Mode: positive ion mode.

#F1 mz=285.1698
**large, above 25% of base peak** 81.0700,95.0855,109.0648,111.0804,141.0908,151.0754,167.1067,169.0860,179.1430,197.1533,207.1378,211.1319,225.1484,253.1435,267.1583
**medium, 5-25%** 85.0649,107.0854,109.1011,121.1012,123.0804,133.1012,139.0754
Ion formula C15H25O5+; adduct and structure open. (p = 0.99). Retention time: 10.0 min.

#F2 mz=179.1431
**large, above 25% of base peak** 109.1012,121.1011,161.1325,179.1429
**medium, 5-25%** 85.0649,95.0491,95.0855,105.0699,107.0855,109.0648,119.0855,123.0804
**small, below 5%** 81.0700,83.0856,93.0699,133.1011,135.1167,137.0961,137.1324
Ion formula C12H19O+; adduct and structure open. (p = 1.00). Retention time: 10.0 min.

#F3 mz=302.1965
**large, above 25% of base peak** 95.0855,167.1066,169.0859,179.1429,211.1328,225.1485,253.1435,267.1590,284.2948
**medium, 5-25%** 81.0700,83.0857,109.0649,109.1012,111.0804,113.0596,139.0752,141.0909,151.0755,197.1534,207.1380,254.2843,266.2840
Ion C15H28NO5+, likely [M+NH4]+ of C15H24O5; structure open. (p = 0.96). Retention time: 10.0 min.

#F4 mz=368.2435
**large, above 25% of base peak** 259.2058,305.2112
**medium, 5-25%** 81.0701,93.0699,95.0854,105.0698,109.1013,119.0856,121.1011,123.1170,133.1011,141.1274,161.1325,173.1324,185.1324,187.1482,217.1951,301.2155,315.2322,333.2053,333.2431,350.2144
Ion C20H34NO5+, likely [M+NH4]+ of C20H30O5; structure open. (p = 0.98). Retention time: 10.0 min.

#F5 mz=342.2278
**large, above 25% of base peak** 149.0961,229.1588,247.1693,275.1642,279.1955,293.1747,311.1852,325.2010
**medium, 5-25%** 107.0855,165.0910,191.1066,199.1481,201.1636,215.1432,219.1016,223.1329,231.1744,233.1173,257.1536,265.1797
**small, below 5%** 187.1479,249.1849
Ion C18H32NO5+, likely [M+NH4]+ of C18H28O5; structure open. (p = 0.99). Retention time: 10.0 min.

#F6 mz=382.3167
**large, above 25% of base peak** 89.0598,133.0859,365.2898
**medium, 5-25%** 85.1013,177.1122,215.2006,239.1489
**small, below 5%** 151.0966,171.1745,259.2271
Ion C19H44NO6+, likely [M+NH4]+ of C19H40O6; structure open. (p = 1.00). Retention time: 10.0 min.
Structure candidates for C19H40O6 [M+NH4]+, most likely first: 3,6,9,12,15-Pentaoxatetracosan-1-ol, CCCCCCCCCOCCOCCOCCOCCOCCO 30% | CC(C)CCCCCCOCCOCCOCCOCCOCCO 5% | CCCCCC(C)CCOCCOCCOCCOCCOCCO 3% | none of these 62%

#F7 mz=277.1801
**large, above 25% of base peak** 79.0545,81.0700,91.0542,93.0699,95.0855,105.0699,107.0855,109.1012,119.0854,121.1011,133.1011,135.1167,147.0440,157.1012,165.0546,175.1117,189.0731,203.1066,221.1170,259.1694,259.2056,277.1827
Ion formula C17H25O3+; adduct and structure open. (p = 0.99). Retention time: 10.1 min.

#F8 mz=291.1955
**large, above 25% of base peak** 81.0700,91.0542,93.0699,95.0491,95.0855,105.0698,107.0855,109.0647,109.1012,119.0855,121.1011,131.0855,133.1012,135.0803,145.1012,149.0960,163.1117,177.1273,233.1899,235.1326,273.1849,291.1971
Ion formula C18H27O3+; adduct and structure open. (p = 1.00). Retention time: 10.1 min.

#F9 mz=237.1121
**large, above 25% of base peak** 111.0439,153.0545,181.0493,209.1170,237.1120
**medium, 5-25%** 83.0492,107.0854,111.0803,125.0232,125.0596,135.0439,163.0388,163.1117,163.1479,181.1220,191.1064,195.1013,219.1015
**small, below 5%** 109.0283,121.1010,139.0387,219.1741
Ion formula C13H17O4+; adduct and structure open. (p = 0.99). Retention time: 10.1 min.

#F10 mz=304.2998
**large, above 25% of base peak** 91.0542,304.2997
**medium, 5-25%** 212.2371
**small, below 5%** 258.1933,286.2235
Benzododecinium, CCCCCCCCCCCC[N+](C)(C)Cc1ccccc1 or a close isomer (C21H38N, [M]+). Class: Benzene and substituted derivatives. (p = 0.97). Retention time: 10.1 min.
Structure candidates for C21H38N [M]+, most likely first: Benzododecinium, CCCCCCCCCCCC[N+](C)(C)Cc1ccccc1 97% | none of these 3%

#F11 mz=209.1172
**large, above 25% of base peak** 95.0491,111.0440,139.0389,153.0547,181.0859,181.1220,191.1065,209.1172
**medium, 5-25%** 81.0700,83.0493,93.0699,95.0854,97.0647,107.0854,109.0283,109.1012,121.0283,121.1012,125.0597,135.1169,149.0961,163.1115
Ion formula C12H17O3+; adduct and structure open. (p = 1.00). Retention time: 10.1 min.

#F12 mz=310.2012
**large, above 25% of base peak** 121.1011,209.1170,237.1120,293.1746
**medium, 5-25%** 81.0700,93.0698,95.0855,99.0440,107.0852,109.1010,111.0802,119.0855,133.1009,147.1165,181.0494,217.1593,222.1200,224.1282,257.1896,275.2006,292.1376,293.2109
Ion C17H28NO4+, likely [M+NH4]+ of C17H24O4; structure open. (p = 0.92). Retention time: 10.1 min.

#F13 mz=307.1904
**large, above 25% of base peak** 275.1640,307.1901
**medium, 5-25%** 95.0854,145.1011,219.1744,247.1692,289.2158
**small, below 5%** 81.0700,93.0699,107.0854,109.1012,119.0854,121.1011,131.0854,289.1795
Ion formula C18H27O4+; adduct and structure open. (p = 0.99). Retention time: 10.1 min.

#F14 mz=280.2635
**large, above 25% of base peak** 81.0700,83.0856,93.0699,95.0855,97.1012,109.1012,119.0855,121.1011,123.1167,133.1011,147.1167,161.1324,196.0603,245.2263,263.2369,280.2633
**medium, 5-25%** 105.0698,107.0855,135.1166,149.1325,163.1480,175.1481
Ion formula C18H34NO+; adduct and structure open. (p = 0.99). Retention time: 10.1 min.

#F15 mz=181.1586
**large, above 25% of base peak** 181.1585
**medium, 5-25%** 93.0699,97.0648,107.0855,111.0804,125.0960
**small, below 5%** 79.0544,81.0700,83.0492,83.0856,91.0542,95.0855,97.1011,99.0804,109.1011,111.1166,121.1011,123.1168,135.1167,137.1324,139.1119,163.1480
Ion formula C12H21O+; adduct and structure open. (p = 1.00). Retention time: 10.1 min.

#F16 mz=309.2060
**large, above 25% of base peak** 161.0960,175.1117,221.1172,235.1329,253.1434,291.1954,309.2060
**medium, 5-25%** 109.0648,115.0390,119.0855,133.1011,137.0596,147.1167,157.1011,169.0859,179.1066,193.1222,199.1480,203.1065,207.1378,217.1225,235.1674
Ion formula C18H29O4+; adduct and structure open. (p = 0.98). Retention time: 10.1 min.

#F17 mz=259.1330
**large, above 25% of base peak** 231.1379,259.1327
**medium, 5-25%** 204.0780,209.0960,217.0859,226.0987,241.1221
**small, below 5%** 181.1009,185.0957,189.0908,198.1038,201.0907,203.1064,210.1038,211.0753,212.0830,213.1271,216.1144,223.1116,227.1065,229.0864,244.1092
Ion formula C16H19O3+; adduct and structure open. (p = 1.00). Retention time: 10.1 min.

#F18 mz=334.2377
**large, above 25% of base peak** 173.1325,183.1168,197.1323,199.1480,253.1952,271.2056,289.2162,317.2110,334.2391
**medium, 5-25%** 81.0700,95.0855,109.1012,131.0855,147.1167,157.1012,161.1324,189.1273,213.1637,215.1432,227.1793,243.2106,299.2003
Ion formula C20H32NO3+; adduct and structure open. (p = 1.00). Retention time: 10.1 min.

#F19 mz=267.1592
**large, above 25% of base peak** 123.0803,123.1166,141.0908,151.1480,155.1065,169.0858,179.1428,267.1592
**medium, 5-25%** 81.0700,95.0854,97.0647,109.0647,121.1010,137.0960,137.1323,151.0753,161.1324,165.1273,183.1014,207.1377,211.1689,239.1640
Ion formula C15H23O4+; adduct and structure open. (p = 1.00). Retention time: 10.2 min.

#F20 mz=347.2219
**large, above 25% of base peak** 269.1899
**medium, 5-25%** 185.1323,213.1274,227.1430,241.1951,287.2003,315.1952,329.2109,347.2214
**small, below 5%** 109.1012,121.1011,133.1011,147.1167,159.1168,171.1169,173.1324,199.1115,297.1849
Ion formula C21H31O4+; adduct and structure open. Class: Prenol lipids. (p = 1.00). Retention time: 10.2 min.

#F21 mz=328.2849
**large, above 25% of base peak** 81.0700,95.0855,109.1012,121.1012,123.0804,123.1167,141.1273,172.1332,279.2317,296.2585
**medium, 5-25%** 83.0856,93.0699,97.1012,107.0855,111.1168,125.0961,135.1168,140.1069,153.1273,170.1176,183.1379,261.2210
Ion formula C19H38NO3+; adduct and structure open. (p = 1.00). Retention time: 10.2 min.

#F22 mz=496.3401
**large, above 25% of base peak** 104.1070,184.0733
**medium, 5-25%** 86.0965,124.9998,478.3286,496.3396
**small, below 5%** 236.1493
Level 3: LPC 16:0 | C24H50NO7P | [M+H]+. Retention time: 10.2 min.

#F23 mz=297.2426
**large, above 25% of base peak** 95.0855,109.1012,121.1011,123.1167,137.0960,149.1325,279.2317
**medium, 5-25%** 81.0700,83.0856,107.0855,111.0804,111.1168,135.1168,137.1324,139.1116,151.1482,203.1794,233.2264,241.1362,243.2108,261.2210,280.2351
Ion formula C18H33O3+; adduct and structure open. (p = 1.00). Retention time: 10.3 min.

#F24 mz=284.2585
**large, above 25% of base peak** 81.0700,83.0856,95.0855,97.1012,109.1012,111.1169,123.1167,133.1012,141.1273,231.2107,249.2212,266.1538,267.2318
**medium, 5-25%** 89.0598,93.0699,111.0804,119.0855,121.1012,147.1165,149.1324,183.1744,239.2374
Ion formula C17H34NO2+; adduct and structure open. (p = 1.00). Retention time: 10.3 min.

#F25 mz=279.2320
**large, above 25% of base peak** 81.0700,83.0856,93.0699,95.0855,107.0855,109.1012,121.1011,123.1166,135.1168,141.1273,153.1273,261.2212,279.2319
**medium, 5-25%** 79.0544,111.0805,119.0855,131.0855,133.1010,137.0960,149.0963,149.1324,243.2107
Ion formula C18H31O2+; adduct and structure open. Class: Fatty Acyls. (p = 1.00). Retention time: 10.3 min.

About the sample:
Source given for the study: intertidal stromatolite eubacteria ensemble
Acquired on: Q Exactive
Study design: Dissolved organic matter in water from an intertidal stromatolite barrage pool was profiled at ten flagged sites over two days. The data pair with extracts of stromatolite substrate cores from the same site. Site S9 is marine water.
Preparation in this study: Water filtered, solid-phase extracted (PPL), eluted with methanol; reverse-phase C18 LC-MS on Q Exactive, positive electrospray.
Material: pool water (dissolved organic matter)
Setting: stromatolite barrage pool
Method: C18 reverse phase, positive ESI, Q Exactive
Site: S1
Title: South African (Nov 2018) stromatolites Dissolved Organic Matter analysis of Schoenmakerskop barrage pool
